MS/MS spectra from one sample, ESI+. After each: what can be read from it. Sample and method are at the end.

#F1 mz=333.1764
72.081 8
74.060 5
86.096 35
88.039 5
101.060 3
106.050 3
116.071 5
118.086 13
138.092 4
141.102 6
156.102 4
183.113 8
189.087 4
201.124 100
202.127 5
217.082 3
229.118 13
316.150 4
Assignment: Best ion formula, uncertain: C13H25N4O6+. Retention time: 26 s.
Peaks:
- 229.118: C10H17N2O4+
- 201.124: C9H17N2O3+
- 183.113: C9H15N2O2+
- 156.102: C8H14NO2+
- 141.102: C7H13N2O+
- 118.086: C5H12NO2+
- 116.071: C5H10NO2+
- 88.039: C3H6NO2+
- 86.096: C5H12N+
- 74.060: C3H8NO+
- 72.081: C4H10N+

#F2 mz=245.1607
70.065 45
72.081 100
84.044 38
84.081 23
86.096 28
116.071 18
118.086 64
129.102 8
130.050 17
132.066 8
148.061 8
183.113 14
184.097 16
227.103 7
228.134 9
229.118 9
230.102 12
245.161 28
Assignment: C10H21N4O3+; most likely C10H20N4O3 as [M+H]+. No structure assigned. Likely class: Carboxylic acids and derivatives. Retention time: 28 s.
Peaks:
- 245.161: precursor
- 228.134: C10H18N3O3+ (loss of NH3)
- 184.097: C9H14NO3+ (loss of CH7N3)
- 183.113: C9H15N2O2+ (loss of CH6N2O)
- 132.066: C5H10NO3+
- 130.050: C5H8NO3+
- 129.102: C6H13N2O+
- 118.086: C5H12NO2+
- 116.071: C5H10NO2+
- 86.096: C5H12N+
- 84.081: C5H10N+
- 84.044: C4H6NO+
- 72.081: C4H10N+
- 70.065: C4H8N+

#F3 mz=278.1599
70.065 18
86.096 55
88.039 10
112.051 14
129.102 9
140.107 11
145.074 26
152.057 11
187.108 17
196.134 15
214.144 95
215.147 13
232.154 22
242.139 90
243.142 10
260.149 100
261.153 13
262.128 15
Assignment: C12H24NO6+; most likely C12H23NO6 as [M+H]+. No structure assigned. Retention time: 29 s.
Peaks:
- 262.128: C11H20NO6+ (loss of CH4)
- 260.149: C12H22NO5+ (loss of H2O)
- 242.139: C12H20NO4+ (loss of 2 H2O)
- 232.154: C11H22NO4+ (loss of CH2O2)
- 214.144: C11H20NO3+ (loss of CH2O2 + H2O)
- 196.134: C11H18NO2+ (loss of CH6O4)
- 140.107: C8H14NO+
- 88.039: C3H6NO2+
- 86.096: C5H12N+
- 70.065: C4H8N+

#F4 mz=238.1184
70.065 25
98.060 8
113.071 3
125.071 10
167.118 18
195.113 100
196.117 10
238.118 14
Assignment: The ion is C11H16N3O3+. Retention time: 33 s.
Peaks:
- 238.118: precursor
- 195.113: C10H15N2O2+ (loss of HNCO)
- 167.118: C9H15N2O+ (loss of C2HNO2)
- 125.071: C6H9N2O+
- 98.060: C5H8NO+
- 70.065: C4H8N+

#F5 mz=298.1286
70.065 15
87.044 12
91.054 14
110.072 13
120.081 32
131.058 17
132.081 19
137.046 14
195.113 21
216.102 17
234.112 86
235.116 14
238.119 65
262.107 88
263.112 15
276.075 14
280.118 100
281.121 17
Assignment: C14H20NO6+; most likely C14H19NO6 as [M+H]+. No structure assigned. Likely class: Carboxylic acids and derivatives. Retention time: 36 s.
Peaks:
- 280.118: C14H18NO5+ (loss of H2O)
- 262.107: C14H16NO4+ (loss of 2 H2O)
- 234.112: C13H16NO3+ (loss of CH2O2 + H2O)
- 216.102: C13H14NO2+ (loss of CH6O4)
- 132.081: C9H10N+
- 120.081: C8H10N+
- 91.054: C7H7+
- 87.044: C4H7O2+
- 70.065: C4H8N+
Possible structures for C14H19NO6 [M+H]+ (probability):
- O=C(O)C(Cc1ccccc1)NCC1(O)OCC(O)C1O (0.24)
- O=C(O)C(Cc1ccccc1)NCC(=O)C(O)C(O)CO (0.19)
- not listed (0.57)

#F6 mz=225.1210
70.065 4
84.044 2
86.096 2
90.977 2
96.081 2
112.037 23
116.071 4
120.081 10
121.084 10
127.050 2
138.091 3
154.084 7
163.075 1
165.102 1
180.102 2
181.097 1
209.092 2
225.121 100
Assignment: C9H18N2NaO3+; most likely C9H18N2O3 as [M+Na]+. No structure assigned. Likely class: Carboxylic acids and derivatives. Retention time: 37 s.
Peaks:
- 225.121: precursor
- 165.102: C9H13N2O+ (loss of H5NaO2)
- 154.084: C6H13NNaO2+ (loss of C3H5NO)
- 138.091: C8H12NO+ (loss of CH6NNaO2)
- 127.050: C5H7N2O2+ (loss of C4H11NaO)
- 120.081: C8H10N+
- 116.071: C5H10NO2+
- 112.037: C3H7NNaO2+
- 96.081: C6H10N+
- 86.096: C5H12N+
- 84.044: C4H6NO+
- 70.065: C4H8N+
Possible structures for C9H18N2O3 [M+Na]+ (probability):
- Ala-Leu, CC(C)CC(NC(=O)C(C)N)C(=O)O (0.30)
- Leu-ala, CC(C)CC(N)C(=O)NC(C)C(=O)O (0.15)
- Ala-Ile, CCC(C)C(NC(=O)C(C)N)C(=O)O (0.13)
- not listed (0.42)

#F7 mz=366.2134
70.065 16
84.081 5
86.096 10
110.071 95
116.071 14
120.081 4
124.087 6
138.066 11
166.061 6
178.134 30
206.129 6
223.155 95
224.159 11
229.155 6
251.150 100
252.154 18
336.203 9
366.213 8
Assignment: C17H28N5O4+; most likely C17H27N5O4 as [M+H]+. No structure assigned. Likely class: Carboxylic acids and derivatives. Retention time: 38 s.
Peaks:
- 366.213: precursor
- 336.203: C16H26N5O3+ (loss of CH2O)
- 251.150: C12H19N4O2+
- 229.155: C11H21N2O3+
- 223.155: C11H19N4O+
- 206.129: C11H16N3O+
- 178.134: C10H16N3+
- 166.061: C7H8N3O2+
- 138.066: C6H8N3O+
- 124.087: C6H10N3+
- 120.081: C8H10N+
- 116.071: C5H10NO2+
- 110.071: C5H8N3+
- 86.096: C5H12N+
- 84.081: C5H10N+
- 70.065: C4H8N+
Possible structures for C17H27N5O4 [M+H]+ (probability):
- CC(C)CC(NC(=O)C(N)Cc1cnc[nH]1)C(=O)N1CCCC1C(=O)O (0.44)
- CCC(C)C(NC(=O)C(N)Cc1cnc[nH]1)C(=O)N1CCCC1C(=O)O (0.16)
- not listed (0.40)

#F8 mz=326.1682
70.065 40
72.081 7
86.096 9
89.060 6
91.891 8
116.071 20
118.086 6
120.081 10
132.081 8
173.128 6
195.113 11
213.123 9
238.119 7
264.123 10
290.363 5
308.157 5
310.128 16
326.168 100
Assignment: C13H25N3NaO5+; most likely C13H25N3O5 as [M+Na]+. No structure assigned. This ion alone may not settle the call. Retention time: 39 s.
Peaks:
- 326.168: precursor
- 238.119: C11H16N3O3+ (loss of C2H9NaO2)
- 213.123: C10H17N2O3+
- 195.113: C10H15N2O2+
- 173.128: C8H17N2O2+
- 132.081: C9H10N+
- 120.081: C8H10N+
- 118.086: C5H12NO2+
- 116.071: C5H10NO2+
- 89.060: C4H9O2+
- 86.096: C5H12N+
- 72.081: C4H10N+
- 70.065: C4H8N+

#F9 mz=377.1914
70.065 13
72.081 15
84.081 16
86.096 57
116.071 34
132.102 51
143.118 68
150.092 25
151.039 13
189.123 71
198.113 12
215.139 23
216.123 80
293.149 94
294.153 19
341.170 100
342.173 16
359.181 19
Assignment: C16H29N2O8+; most likely C16H28N2O8 as [M+H]+. No structure assigned. Retention time: 39 s.
Peaks:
- 359.181: C16H27N2O7+ (loss of H2O)
- 341.170: C16H25N2O6+ (loss of 2 H2O)
- 293.149: C15H21N2O4+ (loss of CH8O4)
- 216.123: C10H18NO4+
- 215.139: C10H19N2O3+
- 198.113: C10H16NO3+
- 189.123: C8H17N2O3+
- 151.039: C8H7O3+
- 150.092: C9H12NO+
- 143.118: C7H15N2O+
- 132.102: C6H14NO2+
- 116.071: C5H10NO2+
- 86.096: C5H12N+
- 84.081: C5H10N+
- 72.081: C4H10N+
- 70.065: C4H8N+

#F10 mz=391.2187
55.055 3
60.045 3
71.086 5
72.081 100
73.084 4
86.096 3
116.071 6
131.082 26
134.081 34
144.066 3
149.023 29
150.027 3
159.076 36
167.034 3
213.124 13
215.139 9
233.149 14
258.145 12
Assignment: C16H31N4O7+; most likely C16H30N4O7 as [M+H]+. No structure assigned. Retention time: 43 s.
Peaks:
- 258.145: C11H20N3O4+
- 233.149: C10H21N2O4+
- 215.139: C10H19N2O3+
- 213.124: C10H17N2O3+
- 159.076: C6H11N2O3+
- 149.023: C8H5O3+
- 134.081: C5H12NO3+
- 131.082: C5H11N2O2+
- 116.071: C5H10NO2+
- 72.081: C4H10N+
- 71.086: C5H11+

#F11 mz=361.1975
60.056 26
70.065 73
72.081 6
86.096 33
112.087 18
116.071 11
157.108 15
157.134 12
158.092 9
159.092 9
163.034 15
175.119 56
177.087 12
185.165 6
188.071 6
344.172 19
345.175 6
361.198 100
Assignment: C17H25N6O3+; most likely C17H24N6O3 as [M+H]+. No structure assigned. Likely class: Carboxylic acids and derivatives. Retention time: 48 s.
Peaks:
- 361.198: precursor
- 344.172: C17H22N5O3+ (loss of NH3)
- 188.071: C11H10NO2+
- 185.165: C10H21N2O+
- 175.119: C6H15N4O2+
- 159.092: C10H11N2+
- 158.092: C6H12N3O2+
- 157.134: C8H17N2O+
- 157.108: C6H13N4O+
- 116.071: C5H10NO2+
- 112.087: C5H10N3+
- 86.096: C5H12N+
- 72.081: C4H10N+
- 70.065: C4H8N+
Possible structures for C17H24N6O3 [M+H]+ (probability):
- N=C(N)NCCCC(N)C(=O)NC(Cc1c[nH]c2ccccc12)C(=O)O (0.24)
- not listed (0.76)

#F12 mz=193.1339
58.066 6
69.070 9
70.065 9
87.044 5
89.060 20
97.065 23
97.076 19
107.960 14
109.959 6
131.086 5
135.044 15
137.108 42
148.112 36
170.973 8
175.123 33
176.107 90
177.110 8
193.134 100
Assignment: Best ion formula, uncertain: C11H17N2O+. Retention time: 50 s.
Peaks:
- 193.134: precursor
- 176.107: C11H14NO+ (loss of NH3)
- 175.123: C11H15N2+ (loss of H2O)
- 148.112: C10H14N+ (loss of CH3NO)
- 137.108: C8H13N2+ (loss of C3H4O)
- 131.086: C10H11+ (loss of CH6N2O)
- 97.076: C5H9N2+ (loss of C6H8O)
- 97.065: C6H9O+ (loss of C5H8N2)
- 70.065: C4H8N+
- 69.070: C5H9+
- 58.066: C3H8N+

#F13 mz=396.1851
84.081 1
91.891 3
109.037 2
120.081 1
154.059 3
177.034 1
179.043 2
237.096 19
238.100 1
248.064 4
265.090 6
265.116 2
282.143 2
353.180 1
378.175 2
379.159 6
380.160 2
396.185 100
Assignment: C15H27N5NaO6+; most likely C15H27N5O6 as [M+Na]+. No structure assigned. Retention time: 53 s.
Peaks:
- 396.185: precursor
- 379.159: C15H24N4NaO6+ (loss of NH3)
- 378.175: C15H25N5NaO5+ (loss of H2O)
- 353.180: C14H26N4NaO5+ (loss of HNCO)
- 282.143: C11H21N3NaO4+
- 265.116: C11H18N2NaO4+
- 248.064: C9H11N3NaO4+
- 237.096: C8H14N4NaO3+
- 179.043: C6H8N2NaO3+
- 154.059: C4H9N3NaO2+
- 120.081: C8H10N+
- 109.037: C3H6N2NaO+
- 84.081: C5H10N+

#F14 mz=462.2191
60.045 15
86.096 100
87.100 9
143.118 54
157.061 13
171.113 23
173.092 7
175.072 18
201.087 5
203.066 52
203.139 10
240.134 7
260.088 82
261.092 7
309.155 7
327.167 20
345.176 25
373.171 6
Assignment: C18H32N5O9+; most likely C18H31N5O9 as [M+H]+. No structure assigned. Likely class: Polypeptides. Retention time: 53 s.
Peaks:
- 373.171: C15H25N4O7+ (loss of C3H7NO2)
- 345.176: C14H25N4O6+
- 327.167: C14H23N4O5+
- 260.088: C9H14N3O6+
- 240.134: C11H18N3O3+
- 203.139: C9H19N2O3+
- 203.066: C7H11N2O5+
- 201.087: C8H13N2O4+
- 175.072: C6H11N2O4+
- 173.092: C7H13N2O3+
- 171.113: C8H15N2O2+
- 157.061: C6H9N2O3+
- 143.118: C7H15N2O+
- 86.096: C5H12N+
- 60.045: C2H6NO+

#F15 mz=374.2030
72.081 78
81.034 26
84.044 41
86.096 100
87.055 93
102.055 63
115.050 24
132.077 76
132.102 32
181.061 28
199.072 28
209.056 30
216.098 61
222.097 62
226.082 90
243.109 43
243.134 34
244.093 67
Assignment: C15H28N5O6+; most likely C15H27N5O6 as [M+H]+. No structure assigned. Likely class: Polypeptides. Retention time: 54 s.
Peaks:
- 244.093: C9H14N3O5+
- 243.134: C11H19N2O4+
- 243.109: C9H15N4O4+
- 226.082: C9H12N3O4+
- 222.097: C8H16NO6+
- 216.098: C8H14N3O4+
- 199.072: C8H11N2O4+
- 181.061: C8H9N2O3+
- 132.102: C6H14NO2+
- 132.077: C4H10N3O2+
- 115.050: C4H7N2O2+
- 102.055: C4H8NO2+
- 87.055: C3H7N2O+
- 86.096: C5H12N+
- 84.044: C4H6NO+
- 81.034: C5H5O+
- 72.081: C4H10N+

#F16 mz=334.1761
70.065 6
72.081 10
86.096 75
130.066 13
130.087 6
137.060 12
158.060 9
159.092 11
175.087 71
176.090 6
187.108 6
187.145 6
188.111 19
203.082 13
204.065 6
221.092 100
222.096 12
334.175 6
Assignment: C17H24N3O4+; most likely C17H23N3O4 as [M+H]+. No structure assigned. Retention time: 60 s.
Peaks:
- 334.175: precursor
- 221.092: C11H13N2O3+
- 204.065: C11H10NO3+
- 203.082: C11H11N2O2+
- 187.145: C9H19N2O2+
- 187.108: C8H15N2O3+
- 175.087: C10H11N2O+
- 159.092: C10H11N2+
- 158.060: C10H8NO+
- 137.060: C8H9O2+
- 130.087: C6H12NO2+
- 130.066: C9H8N+
- 86.096: C5H12N+
- 72.081: C4H10N+
- 70.065: C4H8N+
Possible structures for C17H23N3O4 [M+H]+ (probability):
- CC(C)CC(N)C(=O)NC(CC1C(=O)Nc2ccccc21)C(=O)O (in silico) (0.11)
- not listed (0.89)

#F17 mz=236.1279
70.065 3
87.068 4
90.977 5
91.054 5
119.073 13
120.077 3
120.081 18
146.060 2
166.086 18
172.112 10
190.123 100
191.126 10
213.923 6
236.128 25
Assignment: C13H18NO3+; most likely C13H17NO3 as [M+H]+. No structure assigned. Likely class: Carboxylic acids and derivatives. Retention time: 66 s.
Peaks:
- 236.128: precursor
- 190.123: C12H16NO+ (loss of CH2O2)
- 172.112: C12H14N+ (loss of CH2O2 + H2O)
- 166.086: C9H12NO2+ (loss of C4H6O)
- 120.081: C8H10N+
- 119.073: C8H9N+•
- 91.054: C7H7+
Possible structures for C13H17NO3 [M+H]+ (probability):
- 2-(2-methylpropanoylamino)-3-phenylpropanoic acid, CC(C)C(=O)NC(Cc1ccccc1)C(=O)O (0.08)
- CC(=O)C(C)NC(Cc1ccccc1)C(=O)O (in silico) (0.06)
- Phe-C4:0, CCCC(=O)NC(Cc1ccccc1)C(=O)O (0.05)
- not listed (0.81)

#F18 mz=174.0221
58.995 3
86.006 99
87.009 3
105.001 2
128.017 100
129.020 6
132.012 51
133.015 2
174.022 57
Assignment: The ion is C6H8NO3S+. Retention time: 79 s.
Peaks:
- 174.022: precursor
- 132.012: C4H6NO2S+ (loss of C2H2O)
- 128.017: C5H6NOS+ (loss of CH2O2)
- 86.006: C3H4NS+ (loss of C3H4O3)

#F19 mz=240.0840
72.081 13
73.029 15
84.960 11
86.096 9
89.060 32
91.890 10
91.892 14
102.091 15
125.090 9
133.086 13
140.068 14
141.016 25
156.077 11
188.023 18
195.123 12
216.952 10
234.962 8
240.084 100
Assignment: C9H15NNaO5+; most likely C9H15NO5 as [M+Na]+. No structure assigned. Likely class: Carboxylic acids and derivatives. Retention time: 80 s.
Peaks:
- 240.084: precursor
- 141.016: C4H6NaO4+ (loss of C5H9NO)
- 140.068: C5H11NNaO2+
- 133.086: C6H13O3+
- 102.091: C5H12NO+
- 89.060: C4H9O2+
- 86.096: C5H12N+
- 73.029: C3H5O2+
- 72.081: C4H10N+
Possible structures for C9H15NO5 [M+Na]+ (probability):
- 2-(3-carboxypropanoylamino)-3-methylbutanoic acid, CC(C)C(NC(=O)CCC(=O)O)C(=O)O (0.23)
- not listed (0.77)

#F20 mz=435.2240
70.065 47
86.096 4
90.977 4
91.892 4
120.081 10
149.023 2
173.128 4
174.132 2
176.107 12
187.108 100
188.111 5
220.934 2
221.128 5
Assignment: C21H31N4O6+; most likely C21H30N4O6 as [M+H]+. No structure assigned. Likely class: Polypeptides. Retention time: 92 s.
Peaks:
- 221.128: C12H17N2O2+
- 187.108: C8H15N2O3+
- 176.107: C11H14NO+
- 120.081: C8H10N+
- 70.065: C4H8N+
Possible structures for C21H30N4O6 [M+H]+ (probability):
- CC(NC(=O)C1CCCN1C(=O)C(Cc1ccccc1)NC(=O)C(N)C(C)O)C(=O)O (in silico) (0.11)
- CC(NC(=O)C1CCCN1C(=O)C(NC(=O)C(N)Cc1ccccc1)C(C)O)C(=O)O (in silico) (0.05)
- not listed (0.84)

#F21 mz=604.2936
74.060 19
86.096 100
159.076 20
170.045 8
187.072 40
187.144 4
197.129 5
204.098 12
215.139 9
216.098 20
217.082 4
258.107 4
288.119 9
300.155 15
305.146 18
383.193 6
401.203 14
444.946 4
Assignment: C24H42N7O11+; most likely C24H41N7O11 as [M+H]+. No structure assigned. Retention time: 105 s.
Peaks:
- 383.193: C17H27N4O6+
- 305.146: C11H21N4O6+
- 300.155: C13H22N3O5+
- 288.119: C11H18N3O6+
- 216.098: C8H14N3O4+
- 215.139: C10H19N2O3+
- 204.098: C7H14N3O4+
- 197.129: C10H17N2O2+
- 187.144: C9H19N2O2+
- 187.072: C7H11N2O4+
- 170.045: C7H8NO4+
- 159.076: C6H11N2O3+
- 86.096: C5H12N+
- 74.060: C3H8NO+

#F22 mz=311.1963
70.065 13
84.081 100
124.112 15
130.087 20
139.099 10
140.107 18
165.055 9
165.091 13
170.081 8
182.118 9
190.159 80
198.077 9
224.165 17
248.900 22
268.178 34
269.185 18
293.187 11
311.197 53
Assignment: Best ion formula, uncertain: C16H27N2O4+. Retention time: 109 s.
Peaks:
- 311.197: precursor
- 293.187: C16H25N2O3+ (loss of H2O)
- 268.178: C14H24N2O3+•
- 224.165: C13H22NO2+ (loss of C3H5NO2)
- 198.077: C9H12NO4+
- 190.159: C13H20N+
- 182.118: C10H16NO2+
- 170.081: C8H12NO3+
- 165.091: C10H13O2+
- 165.055: C9H9O3+
- 140.107: C8H14NO+
- 130.087: C6H12NO2+
- 124.112: C8H14N+
- 84.081: C5H10N+
- 70.065: C4H8N+

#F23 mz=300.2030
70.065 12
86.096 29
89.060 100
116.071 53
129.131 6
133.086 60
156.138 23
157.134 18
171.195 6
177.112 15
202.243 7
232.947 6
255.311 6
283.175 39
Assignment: The ion is C12H30NO7+. Likely class: Organooxygen compounds. Retention time: 115 s.
Peaks:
- 283.175: C12H27O7+ (loss of NH3)
- 156.138: C9H18NO+
- 133.086: C6H13O3+
- 89.060: C4H9O2+

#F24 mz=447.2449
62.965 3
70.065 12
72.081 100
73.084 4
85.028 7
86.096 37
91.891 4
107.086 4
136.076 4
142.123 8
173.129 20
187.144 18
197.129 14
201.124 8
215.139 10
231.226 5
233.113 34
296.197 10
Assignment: C19H35N4O8+; most likely C19H34N4O8 as [M+H]+. No structure assigned. Likely class: Polypeptides. Retention time: 116 s.
Peaks:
- 296.197: C15H26N3O3+
- 233.113: C9H17N2O5+
- 215.139: C10H19N2O3+
- 201.124: C9H17N2O3+
- 197.129: C10H17N2O2+
- 187.144: C9H19N2O2+
- 173.129: C8H17N2O2+
- 142.123: C8H16NO+
- 86.096: C5H12N+
- 85.028: C4H5O2+
- 72.081: C4H10N+
- 70.065: C4H8N+
Possible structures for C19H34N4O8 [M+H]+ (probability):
- CCC(C)C(N)C(=O)NC(C(=O)NC(C(=O)NC(CC(=O)O)C(=O)O)C(C)C)C(C)O (in silico) (0.14)
- not listed (0.86)

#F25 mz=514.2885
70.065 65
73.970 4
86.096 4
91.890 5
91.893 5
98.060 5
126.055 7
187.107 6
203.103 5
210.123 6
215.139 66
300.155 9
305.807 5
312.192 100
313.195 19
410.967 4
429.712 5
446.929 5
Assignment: C23H40N5O8+; most likely C23H39N5O8 as [M+H]+. No structure assigned. Likely class: Polypeptides. Retention time: 118 s.
Peaks:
- 312.192: C15H26N3O4+
- 300.155: C13H22N3O5+
- 215.139: C10H19N2O3+
- 210.123: C10H16N3O2+
- 203.103: C8H15N2O4+
- 187.107: C8H15N2O3+
- 126.055: C6H8NO2+
- 98.060: C5H8NO+
- 86.096: C5H12N+
- 70.065: C4H8N+
Possible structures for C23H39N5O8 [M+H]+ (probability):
- CC(C)C(NC(=O)C1CCCN1C(=O)C1CCCN1C(=O)C(NC(=O)C(N)C(C)O)C(C)O)C(=O)O (in silico) (0.22)
- not listed (0.78)

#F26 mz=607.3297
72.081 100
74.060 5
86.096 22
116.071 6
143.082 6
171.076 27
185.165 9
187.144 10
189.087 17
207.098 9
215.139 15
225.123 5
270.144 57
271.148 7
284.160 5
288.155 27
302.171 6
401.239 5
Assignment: C25H47N6O11+; most likely C25H46N6O11 as [M+H]+. No structure assigned. Retention time: 120 s.
Peaks:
- 302.171: C13H24N3O5+
- 288.155: C12H22N3O5+
- 284.160: C13H22N3O4+
- 270.144: C12H20N3O4+
- 225.123: C11H17N2O3+
- 215.139: C10H19N2O3+
- 207.098: C7H15N2O5+
- 189.087: C7H13N2O4+
- 187.144: C9H19N2O2+
- 185.165: C10H21N2O+
- 171.076: C7H11N2O3+
- 143.082: C6H11N2O2+
- 116.071: C5H10NO2+
- 86.096: C5H12N+
- 74.060: C3H8NO+
- 72.081: C4H10N+

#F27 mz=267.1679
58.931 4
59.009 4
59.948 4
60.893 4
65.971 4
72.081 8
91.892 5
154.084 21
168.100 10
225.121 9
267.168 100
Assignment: C12H24N2NaO3+; most likely C12H24N2O3 as [M+Na]+. No structure assigned. Likely class: Carboxylic acids and derivatives. Retention time: 129 s.
Peaks:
- 267.168: precursor
- 225.121: C9H18N2NaO3+ (loss of C3H6)
- 168.100: C7H15NNaO2+ (loss of C5H9NO)
- 154.084: C6H13NNaO2+
- 72.081: C4H10N+
Possible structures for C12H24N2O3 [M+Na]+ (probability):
- Leucylleucine, CC(C)CC(N)C(=O)NC(CC(C)C)C(=O)O (0.49)
- H-Leu-Ile-OH, CCC(C)C(NC(=O)C(N)CC(C)C)C(=O)O (0.08)
- not listed (0.43)

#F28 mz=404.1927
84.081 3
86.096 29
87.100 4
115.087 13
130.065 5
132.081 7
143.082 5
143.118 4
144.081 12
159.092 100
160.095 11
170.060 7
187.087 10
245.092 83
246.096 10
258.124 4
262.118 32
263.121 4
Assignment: C19H26N5O5+; most likely C19H25N5O5 as [M+H]+. No structure assigned. Likely class: Polypeptides. Retention time: 130 s.
Peaks:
- 262.118: C13H16N3O3+
- 245.092: C13H13N2O3+
- 187.087: C11H11N2O+
- 170.060: C11H8NO+
- 159.092: C10H11N2+
- 144.081: C10H10N+
- 143.118: C7H15N2O+
- 143.082: C6H11N2O2+
- 132.081: C9H10N+
- 130.065: C9H8N+
- 115.087: C5H11N2O+
- 86.096: C5H12N+
Possible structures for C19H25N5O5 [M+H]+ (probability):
- CC(N)C(=O)NC(C)C(=O)NC(Cc1c[nH]c2ccccc12)C(=O)NCC(=O)O (in silico) (0.22)
- not listed (0.78)

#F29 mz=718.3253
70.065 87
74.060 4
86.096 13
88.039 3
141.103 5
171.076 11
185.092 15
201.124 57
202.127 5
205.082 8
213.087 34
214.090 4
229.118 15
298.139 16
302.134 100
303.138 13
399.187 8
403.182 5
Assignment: C29H48N7O14+; most likely C29H47N7O14 as [M+H]+. No structure assigned. Likely class: Polypeptides. Retention time: 134 s.
Peaks:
- 302.134: C12H20N3O6+
- 298.139: C13H20N3O5+
- 229.118: C10H17N2O4+
- 213.087: C9H13N2O4+
- 205.082: C7H13N2O5+
- 201.124: C9H17N2O3+
- 185.092: C8H13N2O3+
- 171.076: C7H11N2O3+
- 141.103: C7H13N2O+
- 86.096: C5H12N+
- 70.065: C4H8N+
Possible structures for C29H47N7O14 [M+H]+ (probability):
- CC(C)CC(NC(=O)C(N)CC(=O)O)C(=O)NC(CO)C(=O)NC(C(=O)N1CCCC1C(=O)NC(CC(=O)O)C(=O)NC(C)C(=O)O)C(C)O (in silico) (0.14)
- not listed (0.86)

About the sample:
Species: Homo sapiens
MS platform: Q Exactive
Preparation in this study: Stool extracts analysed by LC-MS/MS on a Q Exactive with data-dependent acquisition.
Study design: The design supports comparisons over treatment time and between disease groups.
Time: week 4
Material: feces
Clinical group: inflammatory bowel disease
Dataset: Untargeted Metabolomics Samples UCSD
MassIVE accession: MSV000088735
